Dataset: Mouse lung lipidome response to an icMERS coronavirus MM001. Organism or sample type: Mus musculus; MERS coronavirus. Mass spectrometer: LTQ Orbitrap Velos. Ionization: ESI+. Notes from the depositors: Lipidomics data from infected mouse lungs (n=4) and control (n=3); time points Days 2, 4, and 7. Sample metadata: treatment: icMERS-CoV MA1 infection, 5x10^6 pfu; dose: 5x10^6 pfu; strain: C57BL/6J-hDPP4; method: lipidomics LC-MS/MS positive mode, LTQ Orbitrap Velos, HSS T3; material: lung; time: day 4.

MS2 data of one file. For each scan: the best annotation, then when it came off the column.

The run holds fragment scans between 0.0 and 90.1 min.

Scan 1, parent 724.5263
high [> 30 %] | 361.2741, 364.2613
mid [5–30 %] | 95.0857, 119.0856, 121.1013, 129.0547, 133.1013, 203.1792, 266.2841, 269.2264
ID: Ion formula C41H75NO7P+; adduct and structure open. Class: Glycerophospholipids. Elutes at 54.9 min.
Peak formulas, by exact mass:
- 95.0857 = C7H11+
- 119.0856 = C9H11+
- 121.1013 = C9H13+
- 129.0547 = C6H9O3+
- 133.1013 = C10H13+
- 203.1792 = C15H23+
- 266.2841 = C18H36N+
- 269.2264 = C20H29+
- 361.2741 = C23H37O3+

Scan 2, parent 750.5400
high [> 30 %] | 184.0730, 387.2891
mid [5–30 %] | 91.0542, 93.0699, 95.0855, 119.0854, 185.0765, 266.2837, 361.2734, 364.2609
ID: Ion formula C43H77NO7P+; adduct and structure open. Class: Glycerophospholipids. Elutes at 56.2 min.
Peak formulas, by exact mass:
- 91.0542 = C7H7+
- 93.0699 = C7H9+
- 95.0855 = C7H11+
- 119.0854 = C9H11+
- 184.0730 = C5H15NO4P+
- 266.2837 = C18H36N+
- 361.2734 = C23H37O3+
- 387.2891 = C25H39O3+

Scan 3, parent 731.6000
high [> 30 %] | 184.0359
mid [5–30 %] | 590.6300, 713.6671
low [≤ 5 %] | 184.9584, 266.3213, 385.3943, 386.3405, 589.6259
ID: Ion formula C41H84N2O6P+; adduct and structure open. Elutes at 55.3 min.
Peak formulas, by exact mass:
- 184.0359 = C4H11NO5P+

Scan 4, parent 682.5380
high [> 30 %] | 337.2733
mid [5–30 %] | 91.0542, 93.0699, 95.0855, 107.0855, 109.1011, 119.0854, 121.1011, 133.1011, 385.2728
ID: Ion formula probably C43H72NO5+. Elutes at 56.3 min.
Peak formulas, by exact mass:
- 91.0542 = C7H7+
- 93.0699 = C7H9+
- 95.0855 = C7H11+
- 107.0855 = C8H11+
- 109.1011 = C8H13+
- 119.0854 = C9H11+
- 121.1011 = C9H13+
- 133.1011 = C10H13+
- 337.2733 = C21H37O3+
- 385.2728 = C25H37O3+

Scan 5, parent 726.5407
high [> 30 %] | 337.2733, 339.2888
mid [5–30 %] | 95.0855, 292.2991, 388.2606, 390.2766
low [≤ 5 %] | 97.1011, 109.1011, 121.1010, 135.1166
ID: Likely formula C41H76NO7P ([M+H]+, ion C41H77NO7P+). Class: Glycerophospholipids. Elutes at 56.0 min.
Peak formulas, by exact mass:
- 95.0855 = C7H11+
- 109.1011 = C8H13+
- 292.2991 = C20H38N+
- 337.2733 = C21H37O3+
- 339.2888 = C21H39O3+

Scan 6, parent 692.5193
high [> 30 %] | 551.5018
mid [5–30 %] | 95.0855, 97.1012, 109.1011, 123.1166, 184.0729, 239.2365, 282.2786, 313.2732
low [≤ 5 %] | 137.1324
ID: Ion formula C37H75NO8P+; adduct and structure open. Class: Glycerophospholipids. Elutes at 55.4 min.
Peak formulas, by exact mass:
- 95.0855 = C7H11+
- 97.1012 = C7H13+
- 109.1011 = C8H13+
- 123.1166 = C9H15+
- 184.0729 = C5H15NO4P+
- 239.2365 = C16H31O+
- 282.2786 = C18H36NO+
- 313.2732 = C19H37O3+
- 551.5018 = C35H67O4+ (loss of C2H8NO4P)

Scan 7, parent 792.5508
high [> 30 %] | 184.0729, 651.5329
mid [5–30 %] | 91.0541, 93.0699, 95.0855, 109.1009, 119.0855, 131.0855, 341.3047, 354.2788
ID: Precursor ion composition C45H79NO8P+; no structure assigned. Elutes at 55.7 min.
Peak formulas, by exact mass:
- 91.0541 = C7H7+
- 93.0699 = C7H9+
- 95.0855 = C7H11+
- 109.1009 = C8H13+
- 119.0855 = C9H11+
- 131.0855 = C10H11+
- 184.0729 = C5H15NO4P+
- 341.3047 = C21H41O3+

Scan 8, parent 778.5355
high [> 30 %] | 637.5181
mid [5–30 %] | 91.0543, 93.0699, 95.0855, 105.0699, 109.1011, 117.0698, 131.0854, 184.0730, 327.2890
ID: Ion formula C44H77NO8P+; adduct and structure open. Class: Glycerophospholipids. Elutes at 54.3 min.
Peak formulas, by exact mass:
- 91.0543 = C7H7+
- 93.0699 = C7H9+
- 95.0855 = C7H11+
- 105.0699 = C8H9+
- 109.1011 = C8H13+
- 117.0698 = C9H9+
- 131.0854 = C10H11+
- 184.0730 = C5H15NO4P+
- 327.2890 = C20H39O3+
- 637.5181 = C42H69O4+ (loss of C2H8NO4P)

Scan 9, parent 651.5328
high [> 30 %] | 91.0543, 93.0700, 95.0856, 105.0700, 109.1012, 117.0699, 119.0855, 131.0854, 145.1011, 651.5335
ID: Likely formula C43H72O5 ([M+H-H2O]+, ion C43H71O4+). Class: Glycerolipids. Elutes at 55.9 min.
Peak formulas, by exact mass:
- 91.0543 = C7H7+
- 93.0700 = C7H9+
- 95.0856 = C7H11+
- 105.0700 = C8H9+
- 109.1012 = C8H13+
- 117.0699 = C9H9+
- 119.0855 = C9H11+
- 131.0854 = C10H11+
- 145.1011 = C11H13+
- 651.5335 = C43H71O4+ (precursor)

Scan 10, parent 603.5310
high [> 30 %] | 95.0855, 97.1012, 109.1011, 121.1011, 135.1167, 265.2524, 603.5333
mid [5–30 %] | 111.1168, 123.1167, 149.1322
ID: Likely formula C39H72O5 ([M+H-H2O]+, ion C39H71O4+). Class: Glycerolipids. Elutes at 56.4 min.
Peak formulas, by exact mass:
- 95.0855 = C7H11+
- 97.1012 = C7H13+
- 109.1011 = C8H13+
- 111.1168 = C8H15+
- 121.1011 = C9H13+
- 123.1167 = C9H15+
- 135.1167 = C10H15+
- 149.1322 = C11H17+
- 265.2524 = C18H33O+
- 603.5333 = C39H71O4+ (precursor)

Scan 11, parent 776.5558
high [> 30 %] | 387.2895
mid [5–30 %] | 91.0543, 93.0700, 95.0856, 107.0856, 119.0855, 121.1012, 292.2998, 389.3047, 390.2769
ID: Ion formula C45H79NO7P+; adduct and structure open. Class: Glycerophospholipids. Elutes at 55.7 min.
Peak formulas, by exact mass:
- 91.0543 = C7H7+
- 93.0700 = C7H9+
- 95.0856 = C7H11+
- 107.0856 = C8H11+
- 119.0855 = C9H11+
- 121.1012 = C9H13+
- 292.2998 = C20H38N+
- 387.2895 = C25H39O3+
- 389.3047 = C25H41O3+
